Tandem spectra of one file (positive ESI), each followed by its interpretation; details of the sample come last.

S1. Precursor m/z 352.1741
55.0544 9.9 (C4H7+); 59.0493 100.0 (C3H7O+); 115.0751 88.9 (C6H11O2+); 161.0804 15.7 (C7H13O4+); 164.1066 23.2 (C10H14NO+); 192.1015 9.9 (C11H14NO2+); 192.1378 12.2 (C12H18NO+); 208.0964 18.8 (C11H14NO3+); 236.0912 58.3 (C12H14NO4+); 236.1260 7.1; 320.1483 5.2 (C17H22NO5+ (CH4O lost)); 334.1644 39.6 (C18H24NO5+ (H2O lost)); 334.2005 6.2; 335.1667 4.8
Call: Ion C18H26NO6+, likely [M+H]+ of C18H25NO6; structure open. (p = 0.91). Elutes at 4.6 min.

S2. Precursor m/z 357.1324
58.0653 27.8; 231.0647 77.6 (C13H11O4+); 233.1166 32.2 (C14H17O3+); 259.0959 13.7 (C15H15O4+ (C5H6O2 lost)); 277.1064 23.4 (C15H17O5+ (C5H4O lost)); 300.0984 35.1 (C17H16O5+•); 301.1056 26.5 (C17H17O5+ (C3H4O lost)); 310.0828 14.8 (C18H14O5+•); 311.0902 25.1 (C18H15O5+ (C2H6O lost)); 311.1271 19.3 (C19H19O4+ (CH2O2 lost)); 329.1008 65.6 (C18H17O6+ (C2H4 lost)); 329.1377 31.4 (C19H21O5+ (CO lost)); 339.1216 33.4 (C20H19O5+ (H2O lost)); 357.1321 100.0 (C20H21O6+ precursor)
Call: Ion formula C20H21O6+; adduct and structure open. (p = 0.99). Elutes at 4.6 min.

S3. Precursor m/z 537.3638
58.0653 6.7 (C3H8N+); 70.0650 20.7 (C4H8N+); 100.1118 100.0 (C6H14N+); 182.1171 37.3 (C10H16NO2+); 184.1327 43.3 (C10H18NO2+); 212.1275 72.0 (C11H18NO3+); 213.1308 4.1; 297.2162 3.8; 325.2112 8.1 (C17H29N2O4+); 382.2690 4.0; 410.2639 3.9; 452.3107 21.2 (C24H42N3O5+ (C4H7NO lost)); 453.3142 3.3; 537.3633 21.9 (C28H49N4O6+ precursor)
Call: Ion C28H49N4O6+, likely [M+H]+ of C28H48N4O6; structure open. (p = 0.93). Elutes at 4.6 min.

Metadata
Organism: Alternaria
Acquired on: Q Exactive
Preparation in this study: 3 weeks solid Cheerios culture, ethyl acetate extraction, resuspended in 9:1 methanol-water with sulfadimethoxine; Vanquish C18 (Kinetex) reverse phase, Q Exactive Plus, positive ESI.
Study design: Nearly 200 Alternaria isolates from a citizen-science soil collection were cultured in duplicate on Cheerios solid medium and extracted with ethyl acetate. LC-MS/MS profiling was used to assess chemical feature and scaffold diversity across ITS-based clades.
Material: fungal culture extract
Time: 3 weeks
Extract: ethyl acetate
Method: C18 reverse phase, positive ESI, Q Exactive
Title: Chemical and Genetic Fungal Diversity
Keywords: LCMS, ALTERNARIA
